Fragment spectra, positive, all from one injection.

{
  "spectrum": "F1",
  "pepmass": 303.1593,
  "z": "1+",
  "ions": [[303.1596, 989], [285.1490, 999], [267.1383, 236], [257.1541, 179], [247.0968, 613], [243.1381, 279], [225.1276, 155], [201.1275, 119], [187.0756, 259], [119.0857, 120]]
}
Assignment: Ion formula C18H23O4+; adduct and structure open. Eluted at 7.5 min.
Fragment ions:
- 303.1596 = C18H23O4+ precursor
- 285.1490 = C18H21O3+
- 267.1383 = C18H19O2+
- 257.1541 = C17H21O2+
- 247.0968 = C14H15O4+
- 243.1381 = C16H19O2+
- 225.1276 = C16H17O+
- 201.1275 = C14H17O+
- 187.0756 = C12H11O2+
- 119.0857 = C9H11+

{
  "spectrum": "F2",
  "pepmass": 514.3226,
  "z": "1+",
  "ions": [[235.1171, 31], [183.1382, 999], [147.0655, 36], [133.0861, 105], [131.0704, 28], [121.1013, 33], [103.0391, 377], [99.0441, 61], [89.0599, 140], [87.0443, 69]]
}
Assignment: Ion C23H48NO11+, likely [M+NH4]+ of C23H44O11; structure open. Eluted at 7.5 min.
Fragment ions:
- 183.1382 = C11H19O2+
- 133.0861 = C6H13O3+
- 103.0391 = C4H7O3+
- 99.0441 = C5H7O2+
- 89.0599 = C4H9O2+
- 87.0443 = C4H7O2+

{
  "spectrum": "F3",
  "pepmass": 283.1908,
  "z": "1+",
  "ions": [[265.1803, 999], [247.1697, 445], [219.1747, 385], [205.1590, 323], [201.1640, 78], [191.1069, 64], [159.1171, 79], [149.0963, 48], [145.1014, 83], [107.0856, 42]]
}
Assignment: Ion C16H27O4+, likely [M+H]+ of C16H26O4; structure open. Eluted at 7.5 min.
Fragment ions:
- 265.1803 = C16H25O3+
- 247.1697 = C16H23O2+
- 219.1747 = C15H23O+
- 205.1590 = C14H21O+
- 201.1640 = C15H21+
- 149.0963 = C10H13O+
- 145.1014 = C11H13+
- 107.0856 = C8H11+

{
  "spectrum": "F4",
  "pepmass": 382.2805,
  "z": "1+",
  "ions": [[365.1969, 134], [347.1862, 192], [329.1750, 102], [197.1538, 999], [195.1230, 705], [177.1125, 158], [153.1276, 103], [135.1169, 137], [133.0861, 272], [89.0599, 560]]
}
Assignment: Ion C18H40NO7+, likely [M+NH4]+ of C18H36O7; structure open. Eluted at 7.5 min.
Fragment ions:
- 197.1538 = C12H21O2+
- 195.1230 = C8H19O5+
- 177.1125 = C8H17O4+
- 153.1276 = C10H17O+
- 135.1169 = C10H15+
- 133.0861 = C6H13O3+
- 89.0599 = C4H9O2+

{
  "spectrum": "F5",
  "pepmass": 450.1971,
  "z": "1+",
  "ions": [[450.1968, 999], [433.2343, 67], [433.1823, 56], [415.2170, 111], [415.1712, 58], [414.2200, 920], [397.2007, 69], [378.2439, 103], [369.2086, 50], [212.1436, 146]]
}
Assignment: Not annotated. Eluted at 7.5 min.

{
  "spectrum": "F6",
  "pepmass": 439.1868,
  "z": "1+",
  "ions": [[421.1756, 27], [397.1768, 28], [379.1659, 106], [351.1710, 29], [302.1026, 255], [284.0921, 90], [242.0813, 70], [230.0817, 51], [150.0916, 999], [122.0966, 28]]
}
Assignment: Ion formula C24H27N2O6+; adduct and structure open. Eluted at 7.6 min.
Fragment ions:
- 379.1659 = C22H23N2O4+
- 302.1026 = C16H16NO5+
- 284.0921 = C16H14NO4+
- 242.0813 = C14H12NO3+
- 230.0817 = C13H12NO3+
- 150.0916 = C9H12NO+

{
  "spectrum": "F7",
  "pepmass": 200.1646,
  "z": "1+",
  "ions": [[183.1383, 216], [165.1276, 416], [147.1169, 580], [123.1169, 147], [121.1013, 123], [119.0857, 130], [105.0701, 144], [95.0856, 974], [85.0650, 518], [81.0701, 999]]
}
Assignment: Ion formula C11H22NO2+; adduct and structure open. Eluted at 7.6 min.
Fragment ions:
- 183.1383 = C11H19O2+
- 165.1276 = C11H17O+
- 147.1169 = C11H15+
- 123.1169 = C9H15+
- 119.0857 = C9H11+
- 105.0701 = C8H9+
- 95.0856 = C7H11+
- 85.0650 = C5H9O+
- 81.0701 = C6H9+

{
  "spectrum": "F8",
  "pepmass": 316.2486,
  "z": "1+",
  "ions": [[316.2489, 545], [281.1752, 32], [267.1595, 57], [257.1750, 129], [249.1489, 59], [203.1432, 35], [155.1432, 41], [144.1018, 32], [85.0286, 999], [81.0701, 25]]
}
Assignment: [M+H]+ of CAR 10:0, C17H33NO4 (rule-based lipid annotation). Eluted at 7.6 min.
Fragment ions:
- 316.2489 = C17H34NO4+ precursor
- 257.1750 = C14H25O4+
- 155.1432 = C10H19O+
- 85.0286 = C4H5O2+

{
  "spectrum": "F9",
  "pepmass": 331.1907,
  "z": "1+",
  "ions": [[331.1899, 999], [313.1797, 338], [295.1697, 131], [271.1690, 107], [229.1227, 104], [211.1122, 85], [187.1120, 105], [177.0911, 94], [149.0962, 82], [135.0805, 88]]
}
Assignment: Ion formula C20H27O4+; adduct and structure open. Eluted at 7.6 min.
Fragment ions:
- 331.1899 = C20H27O4+ precursor
- 313.1797 = C20H25O3+
- 295.1697 = C20H23O2+
- 271.1690 = C18H23O2+
- 229.1227 = C15H17O2+
- 211.1122 = C15H15O+
- 187.1120 = C13H15O+
- 177.0911 = C11H13O2+
- 149.0962 = C10H13O+
- 135.0805 = C9H11O+

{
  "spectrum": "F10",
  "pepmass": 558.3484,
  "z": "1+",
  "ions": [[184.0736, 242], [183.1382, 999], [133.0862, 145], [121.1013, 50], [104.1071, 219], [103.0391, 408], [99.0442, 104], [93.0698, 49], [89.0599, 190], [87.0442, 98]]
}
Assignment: Ion formula C25H52NO12+; adduct and structure open. Eluted at 7.6 min.
Fragment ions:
- 184.0736 = C9H12O4+•
- 183.1382 = C11H19O2+
- 133.0862 = C6H13O3+
- 103.0391 = C4H7O3+
- 99.0442 = C5H7O2+
- 93.0698 = C7H9+
- 89.0599 = C4H9O2+
- 87.0442 = C4H7O2+

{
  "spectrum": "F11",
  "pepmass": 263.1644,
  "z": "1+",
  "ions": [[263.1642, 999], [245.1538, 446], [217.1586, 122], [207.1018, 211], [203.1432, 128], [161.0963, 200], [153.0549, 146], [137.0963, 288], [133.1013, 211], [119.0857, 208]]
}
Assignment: Ion formula C16H23O3+; adduct and structure open. Eluted at 7.6 min.
Fragment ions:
- 263.1642 = C16H23O3+ precursor
- 245.1538 = C16H21O2+
- 217.1586 = C15H21O+
- 207.1018 = C12H15O3+
- 203.1432 = C14H19O+
- 161.0963 = C11H13O+
- 153.0549 = C8H9O3+
- 137.0963 = C9H13O+
- 133.1013 = C10H13+
- 119.0857 = C9H11+

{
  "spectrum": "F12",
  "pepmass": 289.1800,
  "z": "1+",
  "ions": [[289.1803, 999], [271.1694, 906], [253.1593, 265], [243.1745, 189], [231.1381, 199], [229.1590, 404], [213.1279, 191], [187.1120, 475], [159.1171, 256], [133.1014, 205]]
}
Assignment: Ion formula C18H25O3+; adduct and structure open. Eluted at 7.6 min.
Fragment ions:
- 289.1803 = C18H25O3+ precursor
- 271.1694 = C18H23O2+
- 253.1593 = C18H21O+
- 243.1745 = C17H23O+
- 231.1381 = C15H19O2+
- 229.1590 = C16H21O+
- 213.1279 = C15H17O+
- 187.1120 = C13H15O+
- 159.1171 = C12H15+
- 133.1014 = C10H13+

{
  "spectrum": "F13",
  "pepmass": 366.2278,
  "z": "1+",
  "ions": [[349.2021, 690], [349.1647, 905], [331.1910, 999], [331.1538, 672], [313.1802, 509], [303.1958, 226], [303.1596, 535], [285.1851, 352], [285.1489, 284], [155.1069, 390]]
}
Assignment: Ion C20H32NO5+, likely [M+NH4]+ of C20H28O5; structure open. Eluted at 7.6 min.
Fragment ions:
- 349.2021 = C20H29O5+
- 331.1910 = C20H27O4+
- 313.1802 = C20H25O3+
- 303.1958 = C19H27O3+
- 303.1596 = C18H23O4+
- 285.1851 = C19H25O2+
- 285.1489 = C18H21O3+
- 155.1069 = C9H15O2+

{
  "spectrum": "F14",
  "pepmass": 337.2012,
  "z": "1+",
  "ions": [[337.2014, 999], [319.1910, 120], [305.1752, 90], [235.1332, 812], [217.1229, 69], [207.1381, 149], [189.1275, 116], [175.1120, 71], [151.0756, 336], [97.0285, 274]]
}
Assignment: Ion formula C19H29O5+; adduct and structure open. Eluted at 7.6 min.
Fragment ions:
- 337.2014 = C19H29O5+ precursor
- 319.1910 = C19H27O4+
- 305.1752 = C18H25O4+
- 235.1332 = C14H19O3+
- 217.1229 = C14H17O2+
- 207.1381 = C13H19O2+
- 189.1275 = C13H17O+
- 175.1120 = C12H15O+
- 151.0756 = C9H11O2+
- 97.0285 = C5H5O2+

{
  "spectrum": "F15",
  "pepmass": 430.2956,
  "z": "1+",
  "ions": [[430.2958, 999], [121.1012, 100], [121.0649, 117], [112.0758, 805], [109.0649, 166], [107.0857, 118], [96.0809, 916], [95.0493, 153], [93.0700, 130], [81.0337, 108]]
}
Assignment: Ion formula C26H40NO4+; adduct and structure open. Eluted at 7.6 min.
Fragment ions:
- 430.2958 = C26H40NO4+ precursor
- 121.0649 = C8H9O+
- 112.0758 = C6H10NO+
- 109.0649 = C7H9O+
- 107.0857 = C8H11+
- 96.0809 = C6H10N+
- 95.0493 = C6H7O+
- 93.0700 = C7H9+
- 81.0337 = C5H5O+

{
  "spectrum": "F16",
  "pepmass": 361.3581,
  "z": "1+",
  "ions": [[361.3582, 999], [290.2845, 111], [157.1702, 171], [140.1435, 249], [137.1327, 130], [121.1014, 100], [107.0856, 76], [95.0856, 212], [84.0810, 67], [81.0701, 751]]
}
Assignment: Ion C24H45N2+, likely [M+H]+ of C24H44N2; structure open. Eluted at 7.7 min.
Fragment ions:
- 361.3582 = C24H45N2+ precursor
- 290.2845 = C20H36N+
- 157.1702 = C9H21N2+
- 140.1435 = C9H18N+
- 137.1327 = C10H17+
- 107.0856 = C8H11+
- 95.0856 = C7H11+
- 84.0810 = C5H10N+
- 81.0701 = C6H9+
Structure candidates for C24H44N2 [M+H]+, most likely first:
- CC(C)=CCCC(C)=CCCC(C)=CCN(CC=C(C)C)CCCCN (in silico): 21%
- not listed: 79%

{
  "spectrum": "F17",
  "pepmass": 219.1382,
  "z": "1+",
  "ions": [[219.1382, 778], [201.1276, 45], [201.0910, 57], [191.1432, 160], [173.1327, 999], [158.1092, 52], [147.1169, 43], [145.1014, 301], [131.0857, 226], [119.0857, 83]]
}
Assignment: Ion formula C14H19O2+; adduct and structure open. Eluted at 7.7 min.
Fragment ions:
- 219.1382 = C14H19O2+ precursor
- 201.1276 = C14H17O+
- 191.1432 = C13H19O+
- 173.1327 = C13H17+
- 147.1169 = C11H15+
- 145.1014 = C11H13+
- 131.0857 = C10H11+
- 119.0857 = C9H11+

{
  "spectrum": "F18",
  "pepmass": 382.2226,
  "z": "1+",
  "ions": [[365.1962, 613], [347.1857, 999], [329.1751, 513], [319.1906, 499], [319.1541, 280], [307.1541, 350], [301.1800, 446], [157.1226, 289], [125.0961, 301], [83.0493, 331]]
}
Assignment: Ion C20H32NO6+, likely [M+NH4]+ of C20H28O6; structure open. Eluted at 7.8 min.
Fragment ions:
- 365.1962 = C20H29O6+
- 347.1857 = C20H27O5+
- 329.1751 = C20H25O4+
- 319.1906 = C19H27O4+
- 319.1541 = C18H23O5+
- 307.1541 = C17H23O5+
- 301.1800 = C19H25O3+
- 157.1226 = C9H17O2+
- 125.0961 = C8H13O+
- 83.0493 = C5H7O+

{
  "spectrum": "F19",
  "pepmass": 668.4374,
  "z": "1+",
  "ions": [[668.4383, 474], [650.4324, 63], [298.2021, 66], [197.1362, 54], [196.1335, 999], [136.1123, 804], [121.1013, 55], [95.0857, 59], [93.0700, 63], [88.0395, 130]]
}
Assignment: Ion formula C36H62NO10+; adduct and structure open. Eluted at 7.8 min.
Fragment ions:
- 668.4383 = C36H62NO10+ precursor
- 298.2021 = C16H28NO4+
- 196.1335 = C11H18NO2+
- 136.1123 = C9H14N+
- 95.0857 = C7H11+
- 93.0700 = C7H9+
- 88.0395 = C3H6NO2+

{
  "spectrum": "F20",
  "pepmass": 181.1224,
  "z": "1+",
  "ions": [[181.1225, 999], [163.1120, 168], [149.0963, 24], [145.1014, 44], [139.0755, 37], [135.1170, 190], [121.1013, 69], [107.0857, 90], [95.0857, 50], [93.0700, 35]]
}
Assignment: Putatively Dihydroactinidiolide (C11H16O2, [M+H]+): CC1(C)CCCC2(C)OC(=O)C=C12. Compound class: Organoheterocyclic compounds / Benzofurans. Eluted at 7.8 min.
Fragment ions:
- 181.1225 = C11H17O2+ precursor
- 163.1120 = C11H15O+
- 145.1014 = C11H13+
- 139.0755 = C8H11O2+
- 135.1170 = C10H15+
- 107.0857 = C8H11+
- 95.0857 = C7H11+
- 93.0700 = C7H9+

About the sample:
Source given for the study: Ocean Environmental Samples
Mass spectrometer: Q Exactive
Sample metadata: method: Q Exactive
Study: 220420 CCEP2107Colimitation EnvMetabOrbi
